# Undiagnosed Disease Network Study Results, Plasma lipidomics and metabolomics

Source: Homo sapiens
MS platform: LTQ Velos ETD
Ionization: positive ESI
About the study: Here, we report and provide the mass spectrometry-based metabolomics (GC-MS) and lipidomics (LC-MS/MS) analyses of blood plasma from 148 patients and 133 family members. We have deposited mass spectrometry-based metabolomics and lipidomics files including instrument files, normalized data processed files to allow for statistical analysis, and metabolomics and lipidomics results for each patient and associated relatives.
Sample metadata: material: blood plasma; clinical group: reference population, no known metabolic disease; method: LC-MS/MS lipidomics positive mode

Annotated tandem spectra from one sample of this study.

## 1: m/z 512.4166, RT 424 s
133.0863:999[C6H13O3+] 177.1127:259[C8H17O4+] 327.2021:243[C14H31O8+ loss of C12H27N] 283.1761:56[C12H27O7+] 239.1496:50[C10H23O6+]
ID: C26H58NO8+; most likely C26H54O8 as [M+NH4]+. No structure assigned. Class: Organooxygen compounds.
Ranked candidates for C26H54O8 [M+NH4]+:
- Dodecylheptaglycol, CCCCCCCCCCCCOCCOCCOCCOCCOCCOCCOCCO 0.38
- CCCCCCCCCCC(C)OCCOCCOCCOCCOCCOCCOCCO (in silico) 0.04
- CCCCCCCC(CCCC)OCCOCCOCCOCCOCCOCCOCCO 0.04
- other 0.54

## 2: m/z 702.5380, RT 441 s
133.0863:999[C6H13O3+] 177.1125:318[C8H17O4+] 503.3074:102[C22H47O12+ loss of C13H29N] 221.1388:61[C10H21O5+] 131.0706:45[C6H11O3+]
ID: C35H76NO12+; most likely C35H72O12 as [M+NH4]+. No structure assigned. Class: Organooxygen compounds.
Ranked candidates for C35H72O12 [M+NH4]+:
- CCCCCCCCCCCCCOCCOCCOCCOCCOCCOCCOCCOCCOCCOCCOCCO 0.26
- CC(C)CCCCCCCCCCOCCOCCOCCOCCOCCOCCOCCOCCOCCOCCOCCO 0.11
- other 0.63

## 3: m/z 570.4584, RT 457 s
133.0863:999[C6H13O3+] 177.1126:300[C8H17O4+] 371.2284:167[C16H35O9+ loss of C13H29N] 104.1071:45 327.2020:45[C14H31O8+] 221.1390:40[C10H21O5+]
ID: C29H64NO9+; most likely C29H60O9 as [M+NH4]+. No structure assigned. Class: Organooxygen compounds.
Ranked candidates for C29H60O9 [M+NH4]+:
- CCCCCCCCCCCC(C)OCCOCCOCCOCCOCCOCCOCCOCCO 0.27
- CCCCCCCCCCCCCOCCOCCOCCOCCOCCOCCOCCOCCO 0.18
- other 0.55

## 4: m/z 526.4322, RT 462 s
133.0863:999 327.2022:316[C14H31O8+ loss of C13H29N] 177.1126:266 283.1760:67[C12H27O7+] 239.1497:51[C10H23O6+]
ID: C27H60NO8+; most likely C27H56O8 as [M+NH4]+. No structure assigned. Class: Organooxygen compounds.
Ranked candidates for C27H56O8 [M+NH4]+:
- CCCCCCCCCCCCCOCCOCCOCCOCCOCCOCCOCCO 0.17
- CCCCCCCCCCCC(C)OCCOCCOCCOCCOCCOCCOCCO (in silico) 0.09
- other 0.74

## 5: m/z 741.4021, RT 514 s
683.3492:999[C37H44FN8O4+ loss of C2H6N2] 741.3986:294[precursor] 627.2866:268[C33H36FN8O4+ loss of C6H14N2] 369.1841:86 184.0738:53 684.3534:41
ID: Formula only (level 4): C39H49FN10O4, [M+H]+.

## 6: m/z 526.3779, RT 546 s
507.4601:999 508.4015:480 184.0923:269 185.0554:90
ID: No confident match or formula.

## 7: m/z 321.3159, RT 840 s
321.3156:999[precursor] 303.3054:205[C22H39+ loss of H2O] 97.1011:107[C7H13+] 95.0855:87[C7H11+] 109.1013:85[C8H13+] 111.1170:70[C8H15+] 135.1172:57[C10H15+ loss of C12H26O] 123.1171:56[C9H15+ loss of C13H26O] 149.1329:49[C11H17+ loss of C11H24O] 121.1014:47[C9H13+] 137.1329:30[C10H17+ loss of C12H24O] 163.1485:27[C12H19+ loss of C10H22O] 125.1327:26[C9H17+ loss of C13H24O] 111.0806:23[C7H11O+] 151.1487:22[C11H19+ loss of C11H22O] 233.1523:22 261.1103:22 177.1642:21[C13H21+ loss of C9H20O]
ID: Composition C22H41O+; not identified further. Class: Fatty Acyls.

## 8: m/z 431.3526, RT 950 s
167.0708:999[C9H11O3+] 431.3521:466[precursor] 207.1021:197[C12H15O3+] 165.0916:161[C10H13O2+] 193.0864:150[C11H13O3+] 151.0759:137[C9H11O2+] 221.1179:115[C13H17O3+] 413.3425:75[C28H45O2+ loss of H2O] 179.0709:73[C10H11O3+] 165.0551:72[C9H9O3+] 203.1073:72[C13H15O2+] 235.1337:67[C14H19O3+ loss of C14H28] 177.0916:66[C11H13O2+] 217.1230:63[C14H17O2+] 166.0949:62 181.0865:60[C10H13O3+] 189.0916:50[C12H13O2+] 191.1070:41[C12H15O2+]
ID: Composition C28H47O3+; not identified further.

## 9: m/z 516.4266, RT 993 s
355.2854:999[C21H39O4+ loss of C8H19NO2] 327.2540:540[C19H35O4+ loss of C10H23NO2] 127.1121:243[C8H15O+] 155.1436:108[C10H19O+] 109.1014:54[C8H13+]
ID: C29H58NO6+; most likely C29H54O6 as [M+NH4]+. No structure assigned. Class: Glycerolipids.

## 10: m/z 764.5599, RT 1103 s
184.0742:999[C5H15NO4P+] 623.5873:181 524.3979:114 584.6089:53
ID: ether phosphatidylcholine; PC O-36:6; C44H78NO7P; [M+H]+. Only the total of carbons and double bonds is known.

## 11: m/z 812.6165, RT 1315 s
184.0739:999[C5H15NO4P+] 146.9823:190 628.5376:111 606.5564:68 629.5420:42
ID: C46H87NO8P+; most likely C46H86NO8P as [M+H]+. No structure assigned. Class: Glycerophospholipids.

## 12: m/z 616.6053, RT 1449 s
262.2537:999[C18H32N+] 280.2644:214[C18H34NO+] 250.2541:161[C17H32N+] 263.2574:42
ID: Composition C41H78NO2+; not identified further. Class: Fatty Acyls.

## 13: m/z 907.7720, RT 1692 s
625.6407:999[C43H81N2+] 623.6870:262 627.6241:196 603.6726:92 626.5176:54 651.6637:46 605.6793:46
ID: Composition C54H103N2O8+; not identified further.

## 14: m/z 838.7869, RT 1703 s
565.5568:999[C37H73O3+] 551.5428:455[C36H71O3+] 537.5441:234 579.5826:146 593.5735:42
ID: C52H104NO6+; most likely C52H100O6 as [M+NH4]+. No structure assigned.
